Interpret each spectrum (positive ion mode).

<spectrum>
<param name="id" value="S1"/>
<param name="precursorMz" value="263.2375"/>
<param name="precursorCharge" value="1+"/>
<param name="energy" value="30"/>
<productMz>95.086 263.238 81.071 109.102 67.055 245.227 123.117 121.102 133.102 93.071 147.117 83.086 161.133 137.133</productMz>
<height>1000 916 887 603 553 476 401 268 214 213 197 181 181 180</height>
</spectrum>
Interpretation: Ion formula C18H31O+; adduct and structure open. (p = 1.00).
Fragment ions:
  m/z 263.238 precursor
  m/z 245.227 C18H29+ loss of H2O
  m/z 161.133 C12H17+ loss of C6H14O
  m/z 147.117 C11H15+ loss of C7H16O
  m/z 137.133 C10H17+ loss of C8H14O
  m/z 133.102 C10H13+ loss of C8H18O
  m/z 123.117 C9H15+ loss of C9H16O
  m/z 121.102 C9H13+ loss of C9H18O
  m/z 109.102 C8H13+ loss of C10H18O
  m/z 95.086 C7H11+ loss of C11H20O
  m/z 93.071 C7H9+ loss of C11H22O
  m/z 83.086 C6H11+ loss of C12H20O
  m/z 81.071 C6H9+ loss of C12H22O
  m/z 67.055 C5H7+ loss of C13H24O

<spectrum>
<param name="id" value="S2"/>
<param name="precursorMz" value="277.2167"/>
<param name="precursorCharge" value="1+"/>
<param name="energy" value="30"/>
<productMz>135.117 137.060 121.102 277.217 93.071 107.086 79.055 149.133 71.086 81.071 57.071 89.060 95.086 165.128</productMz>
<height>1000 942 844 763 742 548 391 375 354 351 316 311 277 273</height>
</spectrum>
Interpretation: Ion formula C18H29O2+; adduct and structure open. (p = 1.00).
Fragment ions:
  m/z 277.217 precursor
  m/z 165.128 C11H17O+ loss of C7H12O
  m/z 149.133 C11H17+ loss of C7H12O2
  m/z 137.060 C8H9O2+ loss of C10H20
  m/z 135.117 C10H15+ loss of C8H14O2
  m/z 121.102 C9H13+ loss of C9H16O2
  m/z 107.086 C8H11+ loss of C10H18O2
  m/z 95.086 C7H11+ loss of C11H18O2
  m/z 93.071 C7H9+ loss of C11H20O2
  m/z 81.071 C6H9+ loss of C12H20O2
  m/z 79.055 C6H7+ loss of C12H22O2
  m/z 71.086 C5H11+
  m/z 57.071 C4H9+

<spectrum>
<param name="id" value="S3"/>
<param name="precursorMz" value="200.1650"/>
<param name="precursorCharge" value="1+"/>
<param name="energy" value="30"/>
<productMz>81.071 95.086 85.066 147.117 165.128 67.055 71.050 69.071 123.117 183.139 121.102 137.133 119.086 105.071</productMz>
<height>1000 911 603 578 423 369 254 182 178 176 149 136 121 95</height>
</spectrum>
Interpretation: Ion formula C11H22NO2+; adduct and structure open. (p = 0.96).
Fragment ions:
  m/z 183.139 C11H19O2+ loss of NH3
  m/z 165.128 C11H17O+ loss of H2O + NH3
  m/z 147.117 C11H15+ loss of 2 H2O + NH3
  m/z 137.133 C10H17+ loss of CH5NO2
  m/z 123.117 C9H15+ loss of C2H7NO2
  m/z 121.102 C9H13+ loss of C2H9NO2
  m/z 119.086 C9H11+ loss of C2H11NO2
  m/z 105.071 C8H9+ loss of C3H13NO2
  m/z 95.086 C7H11+ loss of C4H11NO2
  m/z 85.066 C5H9O+ loss of C6H13NO
  m/z 81.071 C6H9+ loss of C5H13NO2
  m/z 71.050 C4H7O+ loss of C7H15NO
  m/z 69.071 C5H9+ loss of C6H13NO2
  m/z 67.055 C5H7+ loss of C6H15NO2

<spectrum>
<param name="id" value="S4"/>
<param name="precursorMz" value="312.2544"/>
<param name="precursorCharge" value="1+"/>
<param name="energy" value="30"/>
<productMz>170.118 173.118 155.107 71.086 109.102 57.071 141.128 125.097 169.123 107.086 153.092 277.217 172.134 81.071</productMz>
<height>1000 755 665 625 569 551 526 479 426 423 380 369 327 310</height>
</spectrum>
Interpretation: Ion formula C18H34NO3+; adduct and structure open. (p = 1.00).
Fragment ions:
  m/z 277.217 C18H29O2+ loss of H2O + NH3
  m/z 173.118 C9H17O3+ loss of C9H17N
  m/z 172.134 C9H18NO2+ loss of C9H16O
  m/z 170.118 C9H16NO2+ loss of C9H18O
  m/z 169.123 C10H17O2+ loss of C8H17NO
  m/z 155.107 C9H15O2+ loss of C9H19NO
  m/z 153.092 C9H13O2+ loss of C9H21NO
  m/z 141.128 C9H17O+ loss of C9H17NO2
  m/z 125.097 C8H13O+ loss of C10H21NO2
  m/z 109.102 C8H13+
  m/z 107.086 C8H11+
  m/z 81.071 C6H9+
  m/z 71.086 C5H11+
  m/z 57.071 C4H9+

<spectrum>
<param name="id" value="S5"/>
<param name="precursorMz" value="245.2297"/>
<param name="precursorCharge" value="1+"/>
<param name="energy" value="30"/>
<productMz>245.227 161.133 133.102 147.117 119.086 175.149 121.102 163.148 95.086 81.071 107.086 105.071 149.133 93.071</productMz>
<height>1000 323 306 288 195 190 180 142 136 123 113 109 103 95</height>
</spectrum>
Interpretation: Ion formula C18H29+; adduct and structure open. (p = 0.92).
Fragment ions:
  m/z 245.227 precursor
  m/z 175.149 C13H19+ loss of C5H10
  m/z 163.148 C12H19+ loss of C6H10
  m/z 161.133 C12H17+ loss of C6H12
  m/z 149.133 C11H17+ loss of C7H12
  m/z 147.117 C11H15+ loss of C7H14
  m/z 133.102 C10H13+ loss of C8H16
  m/z 121.102 C9H13+ loss of C9H16
  m/z 119.086 C9H11+ loss of C9H18
  m/z 107.086 C8H11+ loss of C10H18
  m/z 105.071 C8H9+ loss of C10H20
  m/z 95.086 C7H11+ loss of C11H18
  m/z 93.071 C7H9+ loss of C11H20
  m/z 81.071 C6H9+ loss of C12H20

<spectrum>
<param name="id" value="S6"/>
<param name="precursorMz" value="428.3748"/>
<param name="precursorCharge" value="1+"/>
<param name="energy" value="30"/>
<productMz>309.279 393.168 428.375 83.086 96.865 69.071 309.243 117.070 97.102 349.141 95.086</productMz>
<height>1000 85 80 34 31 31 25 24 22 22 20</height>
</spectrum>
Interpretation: Ion formula C25H50NO4+; adduct and structure open. (p = 0.99).
Fragment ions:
  m/z 428.375 precursor
  m/z 309.279 C20H37O2+ loss of C5H13NO2

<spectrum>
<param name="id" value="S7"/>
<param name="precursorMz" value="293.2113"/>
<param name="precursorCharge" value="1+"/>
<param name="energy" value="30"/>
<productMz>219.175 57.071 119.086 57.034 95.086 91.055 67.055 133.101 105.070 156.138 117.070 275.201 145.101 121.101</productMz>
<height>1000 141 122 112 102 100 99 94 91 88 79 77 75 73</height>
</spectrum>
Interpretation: Ion formula C18H29O3+; adduct and structure open. (p = 1.00).
Fragment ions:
  m/z 275.201 C18H27O2+ loss of H2O
  m/z 219.175 C15H23O+ loss of C3H6O2
  m/z 145.101 C11H13+ loss of C7H16O3
  m/z 133.101 C10H13+ loss of C8H16O3
  m/z 121.101 C9H13+ loss of C9H16O3
  m/z 119.086 C9H11+ loss of C9H18O3
  m/z 117.070 C9H9+ loss of C9H20O3
  m/z 105.070 C8H9+ loss of C10H20O3
  m/z 95.086 C7H11+ loss of C11H18O3
  m/z 91.055 C7H7+
  m/z 67.055 C5H7+
  m/z 57.071 C4H9+
  m/z 57.034 C3H5O+

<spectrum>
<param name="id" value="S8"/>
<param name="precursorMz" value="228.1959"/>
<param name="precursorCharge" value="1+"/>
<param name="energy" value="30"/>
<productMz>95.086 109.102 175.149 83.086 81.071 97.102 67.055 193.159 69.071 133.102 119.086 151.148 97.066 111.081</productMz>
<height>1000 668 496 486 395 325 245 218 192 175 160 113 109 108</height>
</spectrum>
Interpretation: Ion formula C13H26NO2+; adduct and structure open. (p = 1.00).
Fragment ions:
  m/z 193.159 C13H21O+ loss of H2O + NH3
  m/z 175.149 C13H19+ loss of 2 H2O + NH3
  m/z 151.148 C11H19+ loss of C2H7NO2
  m/z 133.102 C10H13+ loss of C3H13NO2
  m/z 119.086 C9H11+ loss of C4H15NO2
  m/z 111.081 C7H11O+ loss of C6H15NO
  m/z 109.102 C8H13+ loss of C5H13NO2
  m/z 97.102 C7H13+ loss of C6H13NO2
  m/z 97.066 C6H9O+ loss of C7H17NO
  m/z 95.086 C7H11+ loss of C6H15NO2
  m/z 83.086 C6H11+ loss of C7H15NO2
  m/z 81.071 C6H9+ loss of C7H17NO2
  m/z 69.071 C5H9+ loss of C8H17NO2
  m/z 67.055 C5H7+ loss of C8H19NO2

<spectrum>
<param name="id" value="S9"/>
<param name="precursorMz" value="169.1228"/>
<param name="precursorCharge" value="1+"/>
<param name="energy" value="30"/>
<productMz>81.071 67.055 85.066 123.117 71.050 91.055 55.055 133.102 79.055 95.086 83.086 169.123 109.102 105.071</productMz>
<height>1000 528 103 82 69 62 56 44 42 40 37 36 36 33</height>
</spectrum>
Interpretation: Ion formula C10H17O2+; adduct and structure open. (p = 1.00).
Fragment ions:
  m/z 169.123 precursor
  m/z 133.102 C10H13+ loss of 2 H2O
  m/z 123.117 C9H15+ loss of CH2O2
  m/z 95.086 C7H11+ loss of C3H6O2
  m/z 91.055 C7H7+ loss of C3H10O2
  m/z 85.066 C5H9O+ loss of C5H8O
  m/z 81.071 C6H9+ loss of C4H8O2
  m/z 79.055 C6H7+ loss of C4H10O2
  m/z 71.050 C4H7O+ loss of C6H10O
  m/z 67.055 C5H7+ loss of C5H10O2
  m/z 55.055 C4H7+ loss of C6H10O2

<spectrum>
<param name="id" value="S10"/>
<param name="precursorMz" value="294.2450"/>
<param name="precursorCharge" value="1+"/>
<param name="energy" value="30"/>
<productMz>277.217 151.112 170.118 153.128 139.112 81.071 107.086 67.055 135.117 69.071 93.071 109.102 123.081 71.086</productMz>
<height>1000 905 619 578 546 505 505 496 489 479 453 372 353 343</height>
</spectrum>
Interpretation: Ion formula C18H32NO2+; adduct and structure open. (p = 0.98).
Fragment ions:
  m/z 277.217 C18H29O2+ loss of NH3
  m/z 170.118 C9H16NO2+ loss of C9H16
  m/z 153.128 C10H17O+ loss of C8H15NO
  m/z 151.112 C10H15O+ loss of C8H17NO
  m/z 139.112 C9H15O+ loss of C9H17NO
  m/z 135.117 C10H15+ loss of C8H17NO2
  m/z 123.081 C8H11O+ loss of C10H21NO
  m/z 109.102 C8H13+ loss of C10H19NO2
  m/z 107.086 C8H11+ loss of C10H21NO2
  m/z 93.071 C7H9+
  m/z 81.071 C6H9+
  m/z 71.086 C5H11+
  m/z 69.071 C5H9+
  m/z 67.055 C5H7+

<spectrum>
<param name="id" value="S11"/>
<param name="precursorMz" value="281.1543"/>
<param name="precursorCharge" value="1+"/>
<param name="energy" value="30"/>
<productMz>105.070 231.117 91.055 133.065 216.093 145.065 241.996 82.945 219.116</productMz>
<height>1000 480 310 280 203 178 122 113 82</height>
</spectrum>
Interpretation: Ion formula C19H21O2+; adduct and structure open. (p = 0.96).
Fragment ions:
  m/z 231.117 C18H15+ loss of CH6O2
  m/z 145.065 C10H9O+ loss of C9H12O
  m/z 133.065 C9H9O+ loss of C10H12O
  m/z 105.070 C8H9+ loss of C11H12O2
  m/z 91.055 C7H7+ loss of C12H14O2

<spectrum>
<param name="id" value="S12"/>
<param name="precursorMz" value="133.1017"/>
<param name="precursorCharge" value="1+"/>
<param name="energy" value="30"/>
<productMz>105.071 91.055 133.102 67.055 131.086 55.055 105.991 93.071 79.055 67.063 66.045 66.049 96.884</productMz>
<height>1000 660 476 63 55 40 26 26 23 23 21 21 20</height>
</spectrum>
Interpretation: Ion formula C10H13+; adduct and structure open. (p = 1.00).
Fragment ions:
  m/z 133.102 precursor
  m/z 105.071 C8H9+ loss of C2H4
  m/z 91.055 C7H7+ loss of C3H6
  m/z 67.055 C5H7+ loss of C5H6
  m/z 55.055 C4H7+ loss of C6H6
